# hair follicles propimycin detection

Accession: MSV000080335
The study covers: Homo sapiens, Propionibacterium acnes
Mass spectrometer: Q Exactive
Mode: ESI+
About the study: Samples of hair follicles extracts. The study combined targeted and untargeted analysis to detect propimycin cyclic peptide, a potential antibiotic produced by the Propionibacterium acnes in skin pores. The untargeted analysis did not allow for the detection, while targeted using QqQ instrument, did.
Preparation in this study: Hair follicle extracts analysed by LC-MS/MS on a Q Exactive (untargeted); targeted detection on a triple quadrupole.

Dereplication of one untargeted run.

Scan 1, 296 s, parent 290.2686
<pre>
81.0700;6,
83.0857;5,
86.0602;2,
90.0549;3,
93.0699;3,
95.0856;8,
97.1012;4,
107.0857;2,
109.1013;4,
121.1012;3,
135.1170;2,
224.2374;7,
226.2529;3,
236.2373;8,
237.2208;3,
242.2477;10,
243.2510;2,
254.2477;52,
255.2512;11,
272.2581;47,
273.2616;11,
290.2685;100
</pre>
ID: Ion formula C16H36NO3+; adduct and structure open. Confidence 0.92.
Assigned peaks: 290.2685 C16H36NO3+ (precursor); 272.2581 C16H34NO2+ (loss of H2O); 254.2477 C16H32NO+ (loss of 2 H2O); 242.2477 C15H32NO+ (loss of CH4O2); 237.2208 C16H29O+ (loss of 2 H2O + NH3); 236.2373 C16H30N+ (loss of 3 H2O); 226.2529 C15H32N+ (loss of CH2O2 + H2O); 224.2374 C15H30N+ (loss of CH6O3); 109.1013 C8H13+; 97.1012 C7H13+; 95.0856 C7H11+; 93.0699 C7H9+; 90.0549 C3H8NO2+; 83.0857 C6H11+; 81.0700 C6H9+

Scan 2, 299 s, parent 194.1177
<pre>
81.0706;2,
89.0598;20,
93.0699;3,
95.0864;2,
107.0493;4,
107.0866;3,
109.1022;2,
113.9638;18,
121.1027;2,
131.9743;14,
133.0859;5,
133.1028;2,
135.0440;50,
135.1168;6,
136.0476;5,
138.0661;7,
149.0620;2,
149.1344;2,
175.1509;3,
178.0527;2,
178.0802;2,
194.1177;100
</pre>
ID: Ion formula C11H16NO2+; adduct and structure open. Confidence 0.99.
Assigned peaks: 194.1177 C11H16NO2+ (precursor); 135.0440 C8H7O2+ (loss of C3H9N); 107.0493 C7H7O+ (loss of C4H9NO); 95.0864 C7H11+ (loss of C4H5NO2); 93.0699 C7H9+; 81.0706 C6H9+

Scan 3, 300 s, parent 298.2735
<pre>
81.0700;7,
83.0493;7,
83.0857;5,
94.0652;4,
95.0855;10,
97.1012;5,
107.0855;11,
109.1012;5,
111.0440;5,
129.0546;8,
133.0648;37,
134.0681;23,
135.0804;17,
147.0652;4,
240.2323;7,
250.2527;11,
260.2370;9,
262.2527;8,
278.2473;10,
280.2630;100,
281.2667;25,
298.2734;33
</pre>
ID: Ion formula C18H36NO2+; adduct and structure open. Confidence 1.00.
Assigned peaks: 298.2734 C18H36NO2+ (precursor); 280.2630 C18H34NO+ (loss of H2O); 262.2527 C18H32N+ (loss of 2 H2O); 250.2527 C17H32N+ (loss of CH4O2); 240.2323 C15H30NO+ (loss of C3H6O); 135.0804 C9H11O+; 111.0440 C6H7O2+; 109.1012 C8H13+; 107.0855 C8H11+; 97.1012 C7H13+; 95.0855 C7H11+; 83.0857 C6H11+; 83.0493 C5H7O+; 81.0700 C6H9+

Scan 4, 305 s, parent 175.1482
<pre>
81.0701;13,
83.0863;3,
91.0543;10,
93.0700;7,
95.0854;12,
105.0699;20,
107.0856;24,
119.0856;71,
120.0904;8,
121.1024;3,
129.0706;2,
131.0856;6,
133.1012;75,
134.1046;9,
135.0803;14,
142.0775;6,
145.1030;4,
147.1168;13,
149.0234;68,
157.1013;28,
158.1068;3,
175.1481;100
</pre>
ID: Ion formula C13H19+; adduct and structure open. Another ion of the same compound would help confirm this. Confidence 0.98.
Assigned peaks: 175.1481 C13H19+ (precursor); 147.1168 C11H15+ (loss of C2H4); 133.1012 C10H13+ (loss of C3H6); 131.0856 C10H11+ (loss of C3H8); 119.0856 C9H11+ (loss of C4H8); 107.0856 C8H11+ (loss of C5H8); 105.0699 C8H9+ (loss of C5H10); 95.0854 C7H11+ (loss of C6H8); 93.0700 C7H9+ (loss of C6H10); 91.0543 C7H7+ (loss of C6H12); 81.0701 C6H9+ (loss of C7H10)

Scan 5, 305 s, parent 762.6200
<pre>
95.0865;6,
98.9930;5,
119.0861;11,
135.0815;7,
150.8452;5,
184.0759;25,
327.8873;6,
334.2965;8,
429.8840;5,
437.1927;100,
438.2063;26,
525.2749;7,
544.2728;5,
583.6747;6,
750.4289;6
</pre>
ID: Unassigned.

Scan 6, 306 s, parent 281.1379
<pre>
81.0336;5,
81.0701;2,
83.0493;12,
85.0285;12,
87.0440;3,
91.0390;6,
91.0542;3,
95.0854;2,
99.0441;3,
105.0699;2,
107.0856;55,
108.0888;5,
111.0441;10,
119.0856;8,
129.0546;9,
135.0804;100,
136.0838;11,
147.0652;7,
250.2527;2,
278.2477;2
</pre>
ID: Ion formula C15H21O5+; adduct and structure open. Confidence 0.99.
Assigned peaks: 147.0652 C6H11O4+; 135.0804 C9H11O+; 129.0546 C6H9O3+; 119.0856 C9H11+; 111.0441 C6H7O2+; 107.0856 C8H11+; 91.0390 C3H7O3+; 85.0285 C4H5O2+; 83.0493 C5H7O+; 81.0336 C5H5O+
Candidates for C15H22O6 [M+H-H2O]+, with the chance of each: Cc1ccc(C2OC(CO)C(O)C(C(O)CO)O2)cc1C, p=0.09; Cc1ccc(C2OCC(O)C(C(O)C(O)CO)O2)c(C)c1, p=0.05; none of these, p=0.86

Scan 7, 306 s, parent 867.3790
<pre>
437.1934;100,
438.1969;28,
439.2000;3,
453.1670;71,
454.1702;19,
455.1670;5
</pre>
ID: Unassigned.

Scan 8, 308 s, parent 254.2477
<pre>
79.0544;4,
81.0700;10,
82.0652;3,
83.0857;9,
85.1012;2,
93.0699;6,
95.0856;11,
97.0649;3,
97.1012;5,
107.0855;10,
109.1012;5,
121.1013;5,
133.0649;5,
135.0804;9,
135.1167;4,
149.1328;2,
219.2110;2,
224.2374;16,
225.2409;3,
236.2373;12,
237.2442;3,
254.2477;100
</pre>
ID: Ion formula C16H32NO+; adduct and structure open. Confidence 0.99.
Assigned peaks: 254.2477 C16H32NO+ (precursor); 236.2373 C16H30N+ (loss of H2O); 224.2374 C15H30N+ (loss of CH2O); 219.2110 C16H27+ (loss of H2O + NH3); 109.1012 C8H13+; 107.0855 C8H11+; 97.1012 C7H13+; 97.0649 C6H9O+; 95.0856 C7H11+; 93.0699 C7H9+; 85.1012 C6H13+; 83.0857 C6H11+; 82.0652 C5H8N+; 81.0700 C6H9+; 79.0544 C6H7+

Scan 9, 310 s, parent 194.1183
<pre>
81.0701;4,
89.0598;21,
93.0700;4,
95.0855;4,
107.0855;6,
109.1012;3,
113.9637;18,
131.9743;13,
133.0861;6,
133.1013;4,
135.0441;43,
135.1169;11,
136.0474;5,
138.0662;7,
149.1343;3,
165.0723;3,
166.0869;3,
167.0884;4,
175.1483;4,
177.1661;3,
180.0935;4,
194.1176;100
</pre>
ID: Ion formula C11H16NO2+; adduct and structure open. Confidence 0.96.
Assigned peaks: 194.1176 C11H16NO2+ (precursor); 166.0869 C9H12NO2+ (loss of C2H4); 135.0441 C8H7O2+ (loss of C3H9N); 133.1013 C10H13+ (loss of CH3NO2); 109.1012 C8H13+ (loss of C3H3NO2); 107.0855 C8H11+ (loss of C3H5NO2); 95.0855 C7H11+ (loss of C4H5NO2); 93.0700 C7H9+; 81.0701 C6H9+
Candidates for C11H16NO2 [M]+, with the chance of each: (4-carboxyphenyl)methyl-trimethylazanium, C[N+](C)(C)Cc1ccc(C(=O)O)cc1, p=0.12; none of these, p=0.88

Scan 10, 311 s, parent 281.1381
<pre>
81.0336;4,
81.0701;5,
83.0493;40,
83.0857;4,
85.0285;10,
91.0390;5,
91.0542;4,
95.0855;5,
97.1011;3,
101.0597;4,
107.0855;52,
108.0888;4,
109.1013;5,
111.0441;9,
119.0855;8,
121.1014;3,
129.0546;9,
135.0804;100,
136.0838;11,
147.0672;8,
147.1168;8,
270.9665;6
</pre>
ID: Ion formula C15H21O5+; adduct and structure open. Confidence 0.99.
Assigned peaks: 147.1168 C11H15+; 135.0804 C9H11O+; 129.0546 C6H9O3+; 119.0855 C9H11+; 111.0441 C6H7O2+; 109.1013 C8H13+; 107.0855 C8H11+; 101.0597 C5H9O2+; 95.0855 C7H11+; 91.0542 C7H7+; 91.0390 C3H7O3+; 85.0285 C4H5O2+; 83.0493 C5H7O+; 81.0701 C6H9+
Candidates for C15H22O6 [M+H-H2O]+, with the chance of each: Cc1ccc(C2OC(CO)C(O)C(C(O)CO)O2)cc1C, p=0.09; Cc1ccc(C2OCC(O)C(C(O)C(O)CO)O2)c(C)c1, p=0.05; none of these, p=0.86

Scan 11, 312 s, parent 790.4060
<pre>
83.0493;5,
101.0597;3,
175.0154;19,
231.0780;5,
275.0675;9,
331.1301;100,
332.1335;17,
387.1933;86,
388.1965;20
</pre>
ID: No confident match or formula.

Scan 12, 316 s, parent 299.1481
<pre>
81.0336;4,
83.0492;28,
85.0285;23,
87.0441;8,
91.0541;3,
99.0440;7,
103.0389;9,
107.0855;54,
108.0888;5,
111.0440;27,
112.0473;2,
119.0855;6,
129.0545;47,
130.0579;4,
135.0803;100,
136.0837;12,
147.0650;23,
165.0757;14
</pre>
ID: C15H23O6+; most likely C15H22O6 as [M+H]+. No structure assigned. Confidence 0.98.
Assigned peaks: 165.0757 C6H13O5+; 147.0650 C6H11O4+; 135.0803 C9H11O+; 129.0545 C6H9O3+; 119.0855 C9H11+; 111.0440 C6H7O2+; 107.0855 C8H11+; 103.0389 C4H7O3+; 99.0440 C5H7O2+; 87.0441 C4H7O2+; 85.0285 C4H5O2+; 83.0492 C5H7O+
Candidates for C15H22O6 [M+H]+, with the chance of each: Cc1ccc(C2OCC(O)C(C(O)C(O)CO)O2)cc1C, p=0.09; Cc1ccc(C2OC(CO)C(O)C(C(O)CO)O2)cc1C, p=0.08; Cc1ccc(C2OCC(O)C(C(O)C(O)CO)O2)c(C)c1, p=0.06; none of these, p=0.77

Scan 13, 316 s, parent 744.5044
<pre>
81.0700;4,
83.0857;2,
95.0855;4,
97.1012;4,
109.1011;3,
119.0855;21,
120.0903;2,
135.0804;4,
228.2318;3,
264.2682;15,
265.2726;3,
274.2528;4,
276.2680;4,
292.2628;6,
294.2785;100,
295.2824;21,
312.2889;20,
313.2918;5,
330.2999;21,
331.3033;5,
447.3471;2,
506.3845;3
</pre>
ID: No confident match or formula.

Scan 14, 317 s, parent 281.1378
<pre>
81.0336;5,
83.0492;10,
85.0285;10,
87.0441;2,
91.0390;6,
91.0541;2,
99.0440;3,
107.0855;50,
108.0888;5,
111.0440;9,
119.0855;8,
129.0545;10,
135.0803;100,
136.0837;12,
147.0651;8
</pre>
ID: Ion formula C15H21O5+; adduct and structure open. Confidence 0.99.
Assigned peaks: 147.0651 C6H11O4+; 135.0803 C9H11O+; 129.0545 C6H9O3+; 119.0855 C9H11+; 111.0440 C6H7O2+; 107.0855 C8H11+; 91.0390 C3H7O3+; 85.0285 C4H5O2+; 83.0492 C5H7O+; 81.0336 C5H5O+
Candidates for C15H22O6 [M+H-H2O]+, with the chance of each: Cc1ccc(C2OC(CO)C(O)C(C(O)CO)O2)cc1C, p=0.09; Cc1ccc(C2OCC(O)C(C(O)C(O)CO)O2)c(C)c1, p=0.05; none of these, p=0.86

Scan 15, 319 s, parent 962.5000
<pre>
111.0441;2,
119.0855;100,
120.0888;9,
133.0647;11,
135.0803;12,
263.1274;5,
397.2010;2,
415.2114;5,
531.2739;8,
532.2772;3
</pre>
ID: No confident match or formula.

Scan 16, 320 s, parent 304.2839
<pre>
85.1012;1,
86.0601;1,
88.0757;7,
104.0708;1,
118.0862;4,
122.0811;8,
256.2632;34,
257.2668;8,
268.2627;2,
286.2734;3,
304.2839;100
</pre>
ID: Ion formula C17H38NO3+; adduct and structure open. Class: Organonitrogen compounds. Confidence 1.00.
Assigned peaks: 304.2839 C17H38NO3+ (precursor); 286.2734 C17H36NO2+ (loss of H2O); 268.2627 C17H34NO+ (loss of 2 H2O); 256.2632 C16H34NO+ (loss of CH4O2); 122.0811 C4H12NO3+; 118.0862 C5H12NO2+; 88.0757 C4H10NO+; 86.0601 C4H8NO+

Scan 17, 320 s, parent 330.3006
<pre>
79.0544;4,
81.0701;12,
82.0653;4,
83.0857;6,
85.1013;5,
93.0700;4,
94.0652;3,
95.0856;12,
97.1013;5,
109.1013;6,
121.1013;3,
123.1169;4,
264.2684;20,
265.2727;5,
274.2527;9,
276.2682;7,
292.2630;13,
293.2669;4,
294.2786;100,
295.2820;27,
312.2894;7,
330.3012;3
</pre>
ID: Ion formula C19H40NO3+; adduct and structure open. Confidence 0.96.
Assigned peaks: 330.3012 C19H40NO3+ (precursor); 312.2894 C19H38NO2+ (loss of H2O); 294.2786 C19H36NO+ (loss of 2 H2O); 276.2682 C19H34N+ (loss of 3 H2O); 264.2684 C18H34N+ (loss of CH6O3); 109.1013 C8H13+; 97.1013 C7H13+; 95.0856 C7H11+; 85.1013 C6H13+; 83.0857 C6H11+; 82.0653 C5H8N+; 81.0701 C6H9+

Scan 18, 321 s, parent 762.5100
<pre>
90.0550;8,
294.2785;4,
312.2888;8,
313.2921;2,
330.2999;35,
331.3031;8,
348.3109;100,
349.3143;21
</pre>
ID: Unassigned.

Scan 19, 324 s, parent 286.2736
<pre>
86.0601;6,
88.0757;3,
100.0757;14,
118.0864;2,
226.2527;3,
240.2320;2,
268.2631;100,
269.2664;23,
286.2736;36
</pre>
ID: Ion formula C17H36NO2+; adduct and structure open. Confidence 1.00.
Assigned peaks: 286.2736 C17H36NO2+ (precursor); 268.2631 C17H34NO+ (loss of H2O); 100.0757 C5H10NO+; 86.0601 C4H8NO+

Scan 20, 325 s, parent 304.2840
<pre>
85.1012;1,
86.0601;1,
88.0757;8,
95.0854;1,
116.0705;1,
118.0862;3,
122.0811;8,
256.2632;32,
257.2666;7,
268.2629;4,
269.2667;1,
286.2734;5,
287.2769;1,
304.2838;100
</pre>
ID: Ion formula C17H38NO3+; adduct and structure open. Class: Organonitrogen compounds. Confidence 1.00.
Assigned peaks: 304.2838 C17H38NO3+ (precursor); 286.2734 C17H36NO2+ (loss of H2O); 268.2629 C17H34NO+ (loss of 2 H2O); 256.2632 C16H34NO+ (loss of CH4O2); 122.0811 C4H12NO3+; 118.0862 C5H12NO2+; 88.0757 C4H10NO+; 86.0601 C4H8NO+

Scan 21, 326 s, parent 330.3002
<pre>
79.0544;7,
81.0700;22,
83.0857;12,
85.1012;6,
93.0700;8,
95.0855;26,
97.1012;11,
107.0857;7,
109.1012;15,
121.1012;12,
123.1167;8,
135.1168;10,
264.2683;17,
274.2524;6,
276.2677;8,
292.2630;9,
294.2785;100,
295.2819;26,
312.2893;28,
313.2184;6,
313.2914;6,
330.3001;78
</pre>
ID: Ion formula C19H40NO3+; adduct and structure open. Confidence 0.96.
Assigned peaks: 330.3001 C19H40NO3+ (precursor); 312.2893 C19H38NO2+ (loss of H2O); 294.2785 C19H36NO+ (loss of 2 H2O); 276.2677 C19H34N+ (loss of 3 H2O); 264.2683 C18H34N+ (loss of CH6O3); 109.1012 C8H13+; 107.0857 C8H11+; 97.1012 C7H13+; 95.0855 C7H11+; 93.0700 C7H9+; 85.1012 C6H13+; 83.0857 C6H11+; 81.0700 C6H9+; 79.0544 C6H7+

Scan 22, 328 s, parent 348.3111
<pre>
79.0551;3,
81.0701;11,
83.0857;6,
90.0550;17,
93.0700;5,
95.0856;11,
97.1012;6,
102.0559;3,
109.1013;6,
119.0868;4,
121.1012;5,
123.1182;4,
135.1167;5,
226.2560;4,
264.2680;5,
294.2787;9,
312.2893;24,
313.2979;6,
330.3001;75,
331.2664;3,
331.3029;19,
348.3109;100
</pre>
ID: C19H42NO4+; most likely C19H41NO4 as [M+H]+. No structure assigned. Confidence 0.84.
Assigned peaks: 348.3109 C19H42NO4+ (precursor); 330.3001 C19H40NO3+ (loss of H2O); 312.2893 C19H38NO2+ (loss of 2 H2O); 294.2787 C19H36NO+ (loss of 3 H2O); 264.2680 C18H34N+ (loss of CH8O4); 109.1013 C8H13+; 102.0559 C4H8NO2+; 97.1012 C7H13+; 95.0856 C7H11+; 93.0700 C7H9+; 90.0550 C3H8NO2+; 83.0857 C6H11+; 81.0701 C6H9+; 79.0551 C6H7+

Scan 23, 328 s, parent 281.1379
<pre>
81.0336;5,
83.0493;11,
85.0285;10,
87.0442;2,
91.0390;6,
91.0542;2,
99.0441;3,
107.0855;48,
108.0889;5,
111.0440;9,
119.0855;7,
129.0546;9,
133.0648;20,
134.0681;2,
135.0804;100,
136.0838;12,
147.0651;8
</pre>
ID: Ion formula C15H21O5+; adduct and structure open. Confidence 0.99.
Assigned peaks: 147.0651 C6H11O4+; 135.0804 C9H11O+; 133.0648 C9H9O+; 129.0546 C6H9O3+; 119.0855 C9H11+; 111.0440 C6H7O2+; 107.0855 C8H11+; 91.0390 C3H7O3+; 85.0285 C4H5O2+; 83.0493 C5H7O+; 81.0336 C5H5O+
Candidates for C15H22O6 [M+H-H2O]+, with the chance of each: Cc1ccc(C2OC(CO)C(O)C(C(O)CO)O2)cc1C, p=0.09; Cc1ccc(C2OCC(O)C(C(O)C(O)CO)O2)c(C)c1, p=0.05; none of these, p=0.86

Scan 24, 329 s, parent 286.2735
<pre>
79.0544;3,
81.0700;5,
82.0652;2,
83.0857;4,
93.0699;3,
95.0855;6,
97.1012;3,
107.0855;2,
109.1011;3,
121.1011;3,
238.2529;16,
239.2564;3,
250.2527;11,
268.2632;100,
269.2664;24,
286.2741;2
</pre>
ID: Ion formula C17H36NO2+; adduct and structure open. Class: Organooxygen compounds. Confidence 1.00.
Assigned peaks: 286.2741 C17H36NO2+ (precursor); 268.2632 C17H34NO+ (loss of H2O); 250.2527 C17H32N+ (loss of 2 H2O); 238.2529 C16H32N+ (loss of CH4O2); 95.0855 C7H11+; 83.0857 C6H11+; 81.0700 C6H9+

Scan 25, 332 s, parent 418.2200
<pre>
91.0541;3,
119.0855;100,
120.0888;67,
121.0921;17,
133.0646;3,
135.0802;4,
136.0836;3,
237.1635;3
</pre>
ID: Unknown.
